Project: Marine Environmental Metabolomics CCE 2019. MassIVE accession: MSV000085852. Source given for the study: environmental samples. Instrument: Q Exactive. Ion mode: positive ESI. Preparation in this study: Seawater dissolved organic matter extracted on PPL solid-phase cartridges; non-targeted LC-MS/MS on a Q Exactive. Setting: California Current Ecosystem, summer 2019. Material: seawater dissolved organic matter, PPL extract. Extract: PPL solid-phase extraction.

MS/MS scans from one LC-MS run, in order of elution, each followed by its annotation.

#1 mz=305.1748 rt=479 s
MZ=107.0860|INT=177 <C8H11+>, MZ=119.0860|INT=175 <C9H11+>, MZ=145.1016|INT=161, MZ=151.0756|INT=215 <C9H11O2+>, MZ=157.1013|INT=190 <C12H13+>
MZ=159.1171|INT=155 <C12H15+>, MZ=175.0756|INT=345 <C11H11O2+>, MZ=187.1119|INT=167 <C13H15O+>, MZ=199.1485|INT=196, MZ=227.1428|INT=191
MZ=231.1384|INT=351 <C15H19O2+ (C3H6O2 lost)>, MZ=241.1586|INT=215, MZ=245.1534|INT=262, MZ=247.1335|INT=240 <C15H19O3+ (C3H6O lost)>, MZ=259.1691|INT=268
MZ=269.1543|INT=210 <C18H21O2+ (2 H2O lost)>, MZ=287.1647|INT=508 <C18H23O3+ (H2O lost)>, MZ=305.1753|INT=1000 <C18H25O4+ (precursor)>
Annotation: Level 3: related to the [M+H]+ ion of parthenolide, C=C1C(=O)OC2C1CCC(C)=CCCC1(C)OC21, with +C3H4O (+56.0262 Da). Formula C18H24O4, [M+H]+. The link is tentative.

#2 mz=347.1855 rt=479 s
MZ=93.0705|INT=164 <C7H9+>, MZ=105.0704|INT=154 <C8H9+>, MZ=109.0654|INT=170 <C7H9O+>, MZ=145.1012|INT=182, MZ=156.1022|INT=152
MZ=157.1007|INT=189, MZ=183.1172|INT=173 <C14H15+>, MZ=191.0702|INT=301 <C11H11O3+>, MZ=199.1127|INT=155 <C14H15O+>, MZ=229.1221|INT=162
MZ=255.1373|INT=157, MZ=255.1740|INT=179, MZ=283.1690|INT=310, MZ=291.1219|INT=154, MZ=301.1805|INT=342 <C19H25O3+ (CH2O2 lost)>
MZ=311.1648|INT=264 <C20H23O3+ (2 H2O lost)>, MZ=329.1755|INT=576 <C20H25O4+ (H2O lost)>, MZ=347.1855|INT=1000 <C20H27O5+ (precursor)>
Annotation: The ion is C20H27O5+.

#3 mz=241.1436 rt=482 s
MZ=93.0704|INT=151 <C7H9+>, MZ=95.0861|INT=150 <C7H11+>, MZ=107.0860|INT=358 <C8H11+>, MZ=109.1016|INT=124, MZ=119.0859|INT=212 <C9H11+>
MZ=121.1015|INT=1000 <C9H13+>, MZ=123.0808|INT=127 <C8H11O+>, MZ=125.0964|INT=340, MZ=133.1013|INT=119, MZ=135.1170|INT=931 <C10H15+>
MZ=145.1014|INT=199, MZ=159.1171|INT=126 <C12H15+ (CH6O4 lost)>, MZ=163.1119|INT=503 <C11H15O+ (C2H6O3 lost)>, MZ=177.1275|INT=219 <C12H17O+ (CH2O2 + H2O lost)>, MZ=181.1224|INT=352 <C11H17O2+ (C2H4O2 lost)>
MZ=205.1225|INT=489 <C13H17O2+ (2 H2O lost)>, MZ=223.1325|INT=352, MZ=241.1439|INT=546 <C13H21O4+ (precursor)>
Annotation: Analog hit: 12-hydroxyjasmonic acid | O=C(O)CC1CCC(=O)C1CC=CCCO | [M+H]+ | delta +14.0157 | +CH2. Formula C13H20O4, [M+H]+. The formula is firmer than the structure.

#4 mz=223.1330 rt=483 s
MZ=81.0706|INT=122 <C6H9+>, MZ=85.0291|INT=409 <C4H5O2+>, MZ=93.0705|INT=80 <C7H9+>, MZ=95.0862|INT=76 <C7H11+>, MZ=107.0859|INT=134 <C8H11+>
MZ=109.1015|INT=163 <C8H13+>, MZ=119.0858|INT=99 <C9H11+>, MZ=121.1016|INT=155 <C9H13+>, MZ=135.1170|INT=111 <C10H15+ (C3H4O3 lost)>, MZ=137.0962|INT=136 <C9H13O+ (C4H6O2 lost)>
MZ=139.1120|INT=161 <C9H15O+ (C4H4O2 lost)>, MZ=145.1013|INT=81, MZ=159.1169|INT=136 <C12H15+ (CH2O2 + H2O lost)>, MZ=163.1120|INT=188 <C11H15O+ (C2H4O2 lost)>, MZ=165.0912|INT=372 <C10H13O2+ (C3H6O lost)>
MZ=177.1275|INT=250 <C12H17O+ (CH2O2 lost)>, MZ=205.1224|INT=203 <C13H17O2+ (H2O lost)>, MZ=223.1327|INT=1000 <C13H19O3+ (precursor)>
Annotation: The ion is C13H19O3+.

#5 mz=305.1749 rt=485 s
MZ=93.0704|INT=190 <C7H9+>, MZ=107.0859|INT=198 <C8H11+>, MZ=109.0650|INT=204 <C7H9O+>, MZ=119.0858|INT=206 <C9H11+>, MZ=145.1011|INT=203
MZ=157.1011|INT=278 <C12H13+>, MZ=159.1167|INT=222 <C12H15+>, MZ=171.1168|INT=271 <C13H15+>, MZ=189.0914|INT=206 <C12H13O2+>, MZ=205.1225|INT=207 <C13H17O2+>
MZ=241.1586|INT=298, MZ=245.1540|INT=207 <C16H21O2+ (C2H4O2 lost)>, MZ=247.1329|INT=388, MZ=259.1696|INT=358 <C17H23O2+ (CH2O2 lost)>, MZ=269.1544|INT=212 <C18H21O2+ (2 H2O lost)>
MZ=287.1288|INT=198, MZ=287.1649|INT=553 <C18H23O3+ (H2O lost)>, MZ=305.1754|INT=1000 <C18H25O4+ (precursor)>
Annotation: The ion is C18H25O4+.

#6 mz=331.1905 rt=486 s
MZ=81.0706|INT=53 <C6H9+>, MZ=83.0498|INT=70 <C5H7O+>, MZ=93.0703|INT=54 <C7H9+>, MZ=105.0705|INT=57 <C8H9+>, MZ=107.0859|INT=252 <C8H11+>
MZ=119.0859|INT=76 <C9H11+>, MZ=125.0964|INT=368 <C8H13O+>, MZ=133.1013|INT=126, MZ=143.0855|INT=56 <C11H11+>, MZ=145.1015|INT=55
MZ=147.0807|INT=95 <C10H11O+>, MZ=161.0962|INT=189 <C11H13O+>, MZ=189.0914|INT=86 <C12H13O2+>, MZ=207.1018|INT=1000 <C12H15O3+>, MZ=285.1848|INT=55
MZ=295.2276|INT=53, MZ=313.1798|INT=108, MZ=331.1902|INT=161 <C20H27O4+ (precursor)>
Annotation: The ion is C20H27O4+.

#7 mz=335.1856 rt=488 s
MZ=93.0703|INT=360 <C7H9+>, MZ=95.0860|INT=385 <C7H11+>, MZ=105.0703|INT=356 <C8H9+>, MZ=107.0860|INT=378 <C8H11+>, MZ=119.0858|INT=394 <C9H11+>
MZ=121.1016|INT=392 <C9H13+>, MZ=133.1013|INT=421, MZ=157.1012|INT=359 <C12H13+>, MZ=159.1169|INT=367 <C12H15+>, MZ=171.1166|INT=373 <C13H15+>
MZ=215.1071|INT=347 <C14H15O2+>, MZ=215.1419|INT=351, MZ=257.1542|INT=382 <C17H21O2+ (C2H6O3 lost)>, MZ=271.1699|INT=719 <C18H23O2+ (CH2O2 + H2O lost)>, MZ=289.1803|INT=491 <C18H25O3+ (CH2O2 lost)>
MZ=299.1648|INT=520 <C19H23O3+ (2 H2O lost)>, MZ=317.1755|INT=933 <C19H25O4+ (H2O lost)>, MZ=335.1856|INT=1000 <C19H27O5+ (precursor)>
Annotation: The ion is C19H27O5+.

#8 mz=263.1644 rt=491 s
MZ=105.0703|INT=44 <C8H9+>, MZ=107.0860|INT=40 <C8H11+>, MZ=119.0859|INT=87 <C9H11+>, MZ=133.1014|INT=72, MZ=135.0806|INT=54 <C9H11O+>
MZ=143.0855|INT=39 <C11H11+>, MZ=147.0806|INT=120 <C10H11O+>, MZ=157.1014|INT=42 <C12H13+>, MZ=159.1170|INT=53 <C12H15+>, MZ=161.0962|INT=112 <C11H13O+>
MZ=163.0756|INT=36 <C10H11O2+>, MZ=185.1326|INT=44 <C14H17+ (C2H6O3 lost)>, MZ=189.0913|INT=91 <C12H13O2+ (C4H10O lost)>, MZ=203.1069|INT=192 <C13H15O2+ (C3H8O lost)>, MZ=203.1430|INT=103 <C14H19O+ (C2H4O2 lost)>
MZ=207.1017|INT=87 <C12H15O3+ (C4H8 lost)>, MZ=245.1537|INT=106 <C16H21O2+ (H2O lost)>, MZ=263.1642|INT=1000 <C16H23O3+ (precursor)>
Annotation: The ion is C16H23O3+.

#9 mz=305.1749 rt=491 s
MZ=107.0860|INT=263 <C8H11+>, MZ=109.0652|INT=228 <C7H9O+>, MZ=119.0860|INT=224 <C9H11+>, MZ=121.1014|INT=207 <C9H13+>, MZ=133.1015|INT=214
MZ=145.1013|INT=224, MZ=159.1170|INT=272 <C12H15+>, MZ=161.0964|INT=236 <C11H13O+>, MZ=171.1168|INT=265 <C13H15+>, MZ=175.1119|INT=210 <C12H15O+>
MZ=185.1325|INT=204 <C14H17+>, MZ=199.1485|INT=231 <C15H19+>, MZ=241.1585|INT=257, MZ=245.1541|INT=265 <C16H21O2+ (C2H4O2 lost)>, MZ=259.1694|INT=392 <C17H23O2+ (CH2O2 lost)>
MZ=269.1543|INT=224 <C18H21O2+ (2 H2O lost)>, MZ=287.1646|INT=725 <C18H23O3+ (H2O lost)>, MZ=305.1754|INT=1000 <C18H25O4+ (precursor)>
Annotation: The ion is C18H25O4+.

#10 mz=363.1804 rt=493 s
MZ=81.0706|INT=437 <C6H9+>, MZ=91.0549|INT=557 <C7H7+>, MZ=93.0704|INT=505 <C7H9+>, MZ=105.0704|INT=681 <C8H9+>, MZ=119.0858|INT=820 <C9H11+>
MZ=131.0859|INT=513 <C10H11+>, MZ=133.1013|INT=530, MZ=135.0805|INT=527 <C9H11O+>, MZ=137.0599|INT=450 <C8H9O2+>, MZ=145.1012|INT=460
MZ=157.1010|INT=442 <C12H13+>, MZ=161.0961|INT=486 <C11H13O+>, MZ=187.1117|INT=555 <C13H15O+>, MZ=299.1648|INT=644 <C19H23O3+ (CH2O2 + H2O lost)>, MZ=317.1754|INT=863 <C19H25O4+ (CH2O2 lost)>
MZ=327.1591|INT=555, MZ=345.1698|INT=746, MZ=363.1803|INT=1000 <C20H27O6+ (precursor)>
Annotation: Likely formula C20H26O6 ([M+H]+, ion C20H27O6+).

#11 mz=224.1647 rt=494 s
MZ=110.0605|INT=89 <C6H8NO+>, MZ=110.0968|INT=37 <C7H12N+>, MZ=138.0915|INT=263 <C8H12NO+ (C5H10O lost)>, MZ=152.1073|INT=31 <C9H14NO+ (C4H8O lost)>, MZ=163.0996|INT=26
MZ=164.1070|INT=175 <C10H14NO+ (C3H8O lost)>, MZ=178.1223|INT=39, MZ=206.1542|INT=597 <C13H20NO+ (H2O lost)>, MZ=224.1647|INT=1000 <C13H22NO2+ (precursor)>
Annotation: The ion is C13H22NO2+.

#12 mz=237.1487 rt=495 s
MZ=83.0498|INT=281 <C5H7O+>, MZ=83.0862|INT=245 <C6H11+>, MZ=95.0861|INT=186 <C7H11+>, MZ=107.0859|INT=280 <C8H11+>, MZ=109.1016|INT=231 <C8H13+>
MZ=111.0444|INT=273 <C6H7O2+>, MZ=121.1015|INT=225 <C9H13+>, MZ=133.1013|INT=196, MZ=137.0964|INT=201 <C9H13O+>, MZ=149.1327|INT=354 <C11H17+ (C3H4O3 lost)>
MZ=159.1170|INT=263 <C12H15+ (C2H6O3 lost)>, MZ=161.0962|INT=231 <C11H13O+ (C3H8O2 lost)>, MZ=177.1276|INT=314 <C12H17O+ (C2H4O2 lost)>, MZ=179.1068|INT=627 <C11H15O2+ (C3H6O lost)>, MZ=191.1432|INT=182 <C13H19O+ (CH2O2 lost)>
MZ=195.1381|INT=676 <C12H19O2+ (C2H2O lost)>, MZ=219.1382|INT=288 <C14H19O2+ (H2O lost)>, MZ=237.1484|INT=1000 <C14H21O3+ (precursor)>
Annotation: Likely formula C14H20O3 ([M+H]+, ion C14H21O3+).

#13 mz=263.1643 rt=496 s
MZ=105.0704|INT=68 <C8H9+>, MZ=119.0860|INT=111 <C9H11+>, MZ=133.1015|INT=108, MZ=147.0807|INT=120 <C10H11O+>, MZ=157.1017|INT=97 <C12H13+>
MZ=159.1169|INT=105 <C12H15+>, MZ=161.0961|INT=125 <C11H13O+>, MZ=175.1119|INT=70 <C12H15O+ (C4H8O2 lost)>, MZ=189.0916|INT=112 <C12H13O2+ (C4H10O lost)>, MZ=199.1485|INT=68 <C15H19+ (CH2O2 + H2O lost)>
MZ=203.1068|INT=90 <C13H15O2+ (C3H8O lost)>, MZ=203.1434|INT=131 <C14H19O+ (C2H4O2 lost)>, MZ=207.1010|INT=90, MZ=217.1230|INT=103 <C14H17O2+ (C2H6O lost)>, MZ=217.1585|INT=108
MZ=245.1170|INT=89, MZ=245.1542|INT=203 <C16H21O2+ (H2O lost)>, MZ=263.1644|INT=1000 <C16H23O3+ (precursor)>
Annotation: The ion is C16H23O3+.

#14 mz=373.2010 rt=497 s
MZ=93.0704|INT=258 <C7H9+>, MZ=97.0653|INT=214 <C6H9O+>, MZ=105.0704|INT=339 <C8H9+>, MZ=107.0859|INT=264 <C8H11+>, MZ=109.0653|INT=239 <C7H9O+>
MZ=119.0858|INT=221 <C9H11+>, MZ=123.0807|INT=283 <C8H11O+>, MZ=131.0856|INT=223 <C10H11+>, MZ=135.0810|INT=218 <C9H11O+>, MZ=143.0860|INT=242 <C11H11+>
MZ=145.1010|INT=245, MZ=157.1017|INT=222 <C12H13+>, MZ=159.0802|INT=237 <C11H11O+>, MZ=255.9517|INT=233, MZ=327.1969|INT=215 <C21H27O3+ (CH2O2 lost)>
MZ=337.1805|INT=235 <C22H25O3+ (2 H2O lost)>, MZ=355.1909|INT=409 <C22H27O4+ (H2O lost)>, MZ=373.2014|INT=1000 <C22H29O5+ (precursor)>
Annotation: The ion is C22H29O5+.

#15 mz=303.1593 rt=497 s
MZ=107.0861|INT=211 <C8H11+>, MZ=119.0857|INT=163 <C9H11+>, MZ=145.1012|INT=176, MZ=157.1014|INT=210 <C12H13+>, MZ=159.1170|INT=188 <C12H15+>
MZ=171.1166|INT=160 <C13H15+>, MZ=173.0963|INT=155 <C12H13O+>, MZ=183.1170|INT=152 <C14H15+>, MZ=187.1117|INT=161 <C13H15O+>, MZ=197.1327|INT=210 <C15H17+>
MZ=201.1276|INT=194 <C14H17O+>, MZ=215.1425|INT=150, MZ=239.1425|INT=197, MZ=243.1379|INT=291, MZ=257.1540|INT=476 <C17H21O2+ (CH2O2 lost)>
MZ=267.1386|INT=152 <C18H19O2+ (2 H2O lost)>, MZ=285.1491|INT=578 <C18H21O3+ (H2O lost)>, MZ=303.1594|INT=1000 <C18H23O4+ (precursor)>
Annotation: The ion is C18H23O4+.

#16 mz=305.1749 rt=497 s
MZ=99.0446|INT=302 <C5H7O2+>, MZ=107.0859|INT=137 <C8H11+>, MZ=109.0653|INT=159 <C7H9O+>, MZ=119.0859|INT=149 <C9H11+>, MZ=123.0808|INT=231 <C8H11O+>
MZ=133.1015|INT=133, MZ=139.0755|INT=268 <C8H11O2+>, MZ=145.1014|INT=165, MZ=151.0756|INT=135 <C9H11O2+>, MZ=157.1012|INT=143 <C12H13+>
MZ=159.1169|INT=153 <C12H15+>, MZ=171.1169|INT=151 <C13H15+>, MZ=189.1276|INT=520 <C13H17O+>, MZ=203.1066|INT=267 <C13H15O2+>, MZ=245.1536|INT=164
MZ=259.1695|INT=183 <C17H23O2+ (CH2O2 lost)>, MZ=287.1639|INT=341, MZ=305.1744|INT=1000 <C18H25O4+ (precursor)>
Annotation: The ion is C18H25O4+.

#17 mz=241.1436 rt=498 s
MZ=93.0705|INT=135 <C7H9+>, MZ=95.0861|INT=156 <C7H11+>, MZ=107.0861|INT=323 <C8H11+>, MZ=119.0859|INT=178 <C9H11+>, MZ=121.1015|INT=992 <C9H13+>
MZ=123.0807|INT=149 <C8H11O+>, MZ=125.0964|INT=360 <C8H13O+>, MZ=133.1013|INT=112, MZ=135.1170|INT=1000 <C10H15+>, MZ=145.1012|INT=160
MZ=159.1169|INT=149 <C12H15+ (CH6O4 lost)>, MZ=163.1119|INT=488 <C11H15O+ (C2H6O3 lost)>, MZ=165.0909|INT=113 <C10H13O2+ (C3H8O2 lost)>, MZ=177.1276|INT=228 <C12H17O+ (CH2O2 + H2O lost)>, MZ=181.1225|INT=323 <C11H17O2+ (C2H4O2 lost)>
MZ=205.1226|INT=549 <C13H17O2+ (2 H2O lost)>, MZ=223.1327|INT=342, MZ=241.1440|INT=521 <C13H21O4+ (precursor)>
Annotation: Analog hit: 3-Butylidene-6,7-dihydroxy-4,5,6,7-tetrahydro-2-benzofuran-1(3H)-one | CCC=Cc1oc(O)c2c1CCC(O)C2O | [M+H]+ | delta +16.0313 | +CH4. So [M+H]+ of C13H20O4. Treat the relationship as a lead only.

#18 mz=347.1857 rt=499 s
MZ=81.0707|INT=292 <C6H9+>, MZ=93.0706|INT=180 <C7H9+>, MZ=95.0861|INT=180 <C7H11+>, MZ=105.0703|INT=195 <C8H9+>, MZ=107.0860|INT=229 <C8H11+>
MZ=109.0652|INT=229 <C7H9O+>, MZ=119.0857|INT=234 <C9H11+>, MZ=133.1016|INT=190, MZ=153.1278|INT=424 <C10H17O+>, MZ=157.1014|INT=188 <C12H13+>
MZ=255.1738|INT=180, MZ=269.1543|INT=213 <C18H21O2+ (C2H6O3 lost)>, MZ=283.1696|INT=380 <C19H23O2+ (CH2O2 + H2O lost)>, MZ=287.1645|INT=205 <C18H23O3+ (C2H4O2 lost)>, MZ=301.1807|INT=324 <C19H25O3+ (CH2O2 lost)>
MZ=311.1644|INT=354, MZ=329.1756|INT=713 <C20H25O4+ (H2O lost)>, MZ=347.1851|INT=1000 <C20H27O5+ (precursor)>
Annotation: Precursor ion composition C20H27O5+; no structure assigned.

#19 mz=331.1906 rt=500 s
MZ=107.0861|INT=213 <C8H11+>, MZ=119.0859|INT=241 <C9H11+>, MZ=123.0444|INT=266 <C7H7O2+>, MZ=157.1012|INT=187 <C12H13+>, MZ=171.1170|INT=186 <C13H15+>
MZ=173.0959|INT=184 <C12H13O+>, MZ=211.1122|INT=210 <C15H15O+>, MZ=225.1280|INT=187 <C16H17O+>, MZ=229.1225|INT=193 <C15H17O2+>, MZ=239.1440|INT=180 <C17H19O+ (C3H8O3 lost)>
MZ=271.1322|INT=181, MZ=271.1695|INT=207 <C18H23O2+ (C2H4O2 lost)>, MZ=285.1487|INT=181, MZ=285.1850|INT=314, MZ=295.1702|INT=235 <C20H23O2+ (2 H2O lost)>
MZ=313.1440|INT=234, MZ=313.1802|INT=540 <C20H25O3+ (H2O lost)>, MZ=331.1904|INT=1000 <C20H27O4+ (precursor)>
Annotation: The ion is C20H27O4+.

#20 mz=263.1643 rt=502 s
MZ=107.0860|INT=93 <C8H11+>, MZ=119.0859|INT=165 <C9H11+>, MZ=123.0443|INT=154 <C7H7O2+>, MZ=133.1014|INT=117, MZ=147.0809|INT=143 <C10H11O+>
MZ=157.1011|INT=110 <C12H13+>, MZ=159.1171|INT=128 <C12H15+>, MZ=161.0964|INT=168 <C11H13O+>, MZ=175.1119|INT=87 <C12H15O+ (C4H8O2 lost)>, MZ=185.1327|INT=101 <C14H17+ (C2H6O3 lost)>
MZ=189.0913|INT=125 <C12H13O2+ (C4H10O lost)>, MZ=203.1068|INT=106 <C13H15O2+ (C3H8O lost)>, MZ=203.1432|INT=135 <C14H19O+ (C2H4O2 lost)>, MZ=217.1229|INT=114 <C14H17O2+ (C2H6O lost)>, MZ=217.1590|INT=122 <C15H21O+ (CH2O2 lost)>
MZ=245.1169|INT=139, MZ=245.1537|INT=255 <C16H21O2+ (H2O lost)>, MZ=263.1643|INT=1000 <C16H23O3+ (precursor)>
Annotation: The ion is C16H23O3+.

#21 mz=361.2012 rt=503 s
MZ=79.0550|INT=267 <C6H7+>, MZ=81.0706|INT=303 <C6H9+>, MZ=93.0707|INT=287 <C7H9+>, MZ=95.0861|INT=295 <C7H11+>, MZ=105.0704|INT=324 <C8H9+>
MZ=107.0859|INT=287 <C8H11+>, MZ=109.0651|INT=271 <C7H9O+>, MZ=119.0862|INT=381 <C9H11+>, MZ=133.1013|INT=349, MZ=143.0861|INT=318 <C11H11+>
MZ=145.1010|INT=284, MZ=157.1010|INT=269 <C12H13+>, MZ=192.0868|INT=341, MZ=297.1854|INT=321 <C20H25O2+ (CH2O2 + H2O lost)>, MZ=315.1597|INT=307 <C19H23O4+ (C2H6O lost)>
MZ=343.1530|INT=331, MZ=343.1910|INT=547 <C21H27O4+ (H2O lost)>, MZ=361.2015|INT=1000 <C21H29O5+ (precursor)>
Annotation: The ion is C21H29O5+.

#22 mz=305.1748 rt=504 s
MZ=95.0862|INT=211 <C7H11+>, MZ=105.0703|INT=220 <C8H9+>, MZ=107.0859|INT=231 <C8H11+>, MZ=109.0652|INT=362 <C7H9O+>, MZ=121.1014|INT=240 <C9H13+>
MZ=133.1014|INT=228, MZ=145.1011|INT=242, MZ=151.0757|INT=298 <C9H11O2+>, MZ=157.1013|INT=222 <C12H13+>, MZ=159.1171|INT=231 <C12H15+>
MZ=227.1436|INT=209 <C16H19O+ (C2H6O3 lost)>, MZ=241.1228|INT=282 <C16H17O2+ (C2H8O2 lost)>, MZ=241.1586|INT=245, MZ=245.1544|INT=297 <C16H21O2+ (C2H4O2 lost)>, MZ=259.1693|INT=429
MZ=269.1541|INT=235 <C18H21O2+ (2 H2O lost)>, MZ=287.1649|INT=700 <C18H23O3+ (H2O lost)>, MZ=305.1757|INT=1000 <C18H25O4+ (precursor)>
Annotation: The ion is C18H25O4+.

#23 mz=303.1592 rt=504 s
MZ=93.0704|INT=149 <C7H9+>, MZ=107.0861|INT=151 <C8H11+>, MZ=119.0859|INT=145 <C9H11+>, MZ=131.0858|INT=137 <C10H11+>, MZ=133.1013|INT=222
MZ=145.1013|INT=188, MZ=171.1171|INT=162 <C13H15+>, MZ=173.0957|INT=137, MZ=183.1169|INT=146 <C14H15+>, MZ=197.1328|INT=155 <C15H17+>
MZ=201.1276|INT=148 <C14H17O+>, MZ=215.1426|INT=150, MZ=239.1436|INT=168 <C17H19O+ (CH2O2 + H2O lost)>, MZ=243.1386|INT=222 <C16H19O2+ (C2H4O2 lost)>, MZ=257.1531|INT=293
MZ=285.1496|INT=389 <C18H21O3+ (H2O lost)>, MZ=285.1857|INT=178, MZ=303.1597|INT=1000 <C18H23O4+ (precursor)>
Annotation: The ion is C18H23O4+.

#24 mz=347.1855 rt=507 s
MZ=107.0859|INT=195 <C8H11+>, MZ=109.0653|INT=173 <C7H9O+>, MZ=119.0860|INT=192 <C9H11+>, MZ=133.1014|INT=176, MZ=135.0810|INT=179 <C9H11O+>
MZ=145.1014|INT=216, MZ=149.0600|INT=222 <C9H9O2+>, MZ=157.1013|INT=242 <C12H13+>, MZ=159.1171|INT=195 <C12H15+>, MZ=191.0702|INT=216 <C11H11O3+>
MZ=255.1742|INT=193, MZ=269.1541|INT=226 <C18H21O2+ (C2H6O3 lost)>, MZ=283.1696|INT=320 <C19H23O2+ (CH2O2 + H2O lost)>, MZ=287.1647|INT=189 <C18H23O3+ (C2H4O2 lost)>, MZ=301.1803|INT=362 <C19H25O3+ (CH2O2 lost)>
MZ=311.1643|INT=282, MZ=329.1752|INT=651 <C20H25O4+ (H2O lost)>, MZ=347.1849|INT=1000 <C20H27O5+ (precursor)>
Annotation: The ion is C20H27O5+.

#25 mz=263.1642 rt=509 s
MZ=107.0862|INT=102 <C8H11+>, MZ=119.0857|INT=147 <C9H11+>, MZ=125.0602|INT=105 <C7H9O2+>, MZ=133.1014|INT=130, MZ=145.1012|INT=95
MZ=147.0807|INT=157 <C10H11O+>, MZ=157.1017|INT=118 <C12H13+>, MZ=159.1168|INT=103 <C12H15+>, MZ=161.0962|INT=120 <C11H13O+>, MZ=185.1325|INT=94 <C14H17+ (C2H6O3 lost)>
MZ=203.1068|INT=122 <C13H15O2+ (C3H8O lost)>, MZ=203.1436|INT=136 <C14H19O+ (C2H4O2 lost)>, MZ=207.1017|INT=103 <C12H15O3+ (C4H8 lost)>, MZ=217.1222|INT=125 <C14H17O2+ (C2H6O lost)>, MZ=217.1585|INT=114
MZ=245.1164|INT=130, MZ=245.1538|INT=253 <C16H21O2+ (H2O lost)>, MZ=263.1641|INT=1000 <C16H23O3+ (precursor)>
Annotation: The ion is C16H23O3+.

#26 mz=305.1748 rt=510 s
MZ=107.0858|INT=146 <C8H11+>, MZ=119.0860|INT=144 <C9H11+>, MZ=157.1011|INT=172 <C12H13+>, MZ=159.1170|INT=134 <C12H15+>, MZ=161.0960|INT=147 <C11H13O+>
MZ=171.1170|INT=148 <C13H15+>, MZ=185.1328|INT=165 <C14H17+>, MZ=187.1115|INT=156, MZ=199.1485|INT=167 <C15H19+>, MZ=227.1429|INT=158
MZ=241.1586|INT=156, MZ=245.1174|INT=174 <C15H17O3+ (C3H8O lost)>, MZ=245.1537|INT=177 <C16H21O2+ (C2H4O2 lost)>, MZ=259.1693|INT=282, MZ=269.1543|INT=172 <C18H21O2+ (2 H2O lost)>
MZ=287.1288|INT=141, MZ=287.1648|INT=534 <C18H23O3+ (H2O lost)>, MZ=305.1755|INT=1000 <C18H25O4+ (precursor)>
Annotation: The ion is C18H25O4+.

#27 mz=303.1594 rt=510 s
MZ=93.0705|INT=133 <C7H9+>, MZ=107.0860|INT=140 <C8H11+>, MZ=119.0857|INT=177 <C9H11+>, MZ=133.1014|INT=150, MZ=145.1016|INT=175
MZ=157.1016|INT=150 <C12H13+>, MZ=159.1169|INT=156 <C12H15+>, MZ=171.1171|INT=156 <C13H15+>, MZ=197.1327|INT=134 <C15H17+>, MZ=201.0907|INT=124
MZ=211.1484|INT=134 <C16H19+ (C2H4O4 lost)>, MZ=225.1276|INT=180 <C16H17O+ (C2H6O3 lost)>, MZ=239.1433|INT=156 <C17H19O+ (CH2O2 + H2O lost)>, MZ=243.1370|INT=219, MZ=257.1536|INT=283
MZ=285.1491|INT=342 <C18H21O3+ (H2O lost)>, MZ=285.1850|INT=174, MZ=303.1594|INT=1000 <C18H23O4+ (precursor)>
Annotation: The ion is C18H23O4+.

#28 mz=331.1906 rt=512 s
MZ=81.0706|INT=201 <C6H9+>, MZ=95.0861|INT=193 <C7H11+>, MZ=105.0703|INT=199 <C8H9+>, MZ=107.0860|INT=189 <C8H11+>, MZ=119.0857|INT=251 <C9H11+>
MZ=133.1013|INT=188, MZ=145.1013|INT=245, MZ=157.1014|INT=238 <C12H13+>, MZ=173.0959|INT=195 <C12H13O+>, MZ=183.1172|INT=203 <C14H15+>
MZ=211.1129|INT=188 <C15H15O+>, MZ=225.1269|INT=198, MZ=257.1547|INT=187 <C17H21O2+ (C3H6O2 lost)>, MZ=285.1852|INT=296 <C19H25O2+ (CH2O2 lost)>, MZ=295.1698|INT=208 <C20H23O2+ (2 H2O lost)>
MZ=313.1436|INT=311, MZ=313.1803|INT=660 <C20H25O3+ (H2O lost)>, MZ=331.1899|INT=1000 <C20H27O4+ (precursor)>
Annotation: The ion is C20H27O4+.

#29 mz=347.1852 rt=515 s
MZ=109.0652|INT=186 <C7H9O+>, MZ=119.0859|INT=208 <C9H11+>, MZ=121.1014|INT=382 <C9H13+>, MZ=133.1013|INT=212, MZ=145.1014|INT=202
MZ=157.1013|INT=335 <C12H13+>, MZ=159.1169|INT=373 <C12H15+>, MZ=171.1170|INT=183 <C13H15+>, MZ=173.1325|INT=181 <C13H17+>, MZ=203.1064|INT=252
MZ=221.1537|INT=267 <C14H21O2+>, MZ=229.1227|INT=189 <C15H17O2+>, MZ=269.1546|INT=224 <C18H21O2+ (C2H6O3 lost)>, MZ=283.1704|INT=288 <C19H23O2+ (CH2O2 + H2O lost)>, MZ=301.1811|INT=242 <C19H25O3+ (CH2O2 lost)>
MZ=311.1650|INT=320 <C20H23O3+ (2 H2O lost)>, MZ=329.1756|INT=540 <C20H25O4+ (H2O lost)>, MZ=347.1851|INT=1000 <C20H27O5+ (precursor)>
Annotation: The ion is C20H27O5+.
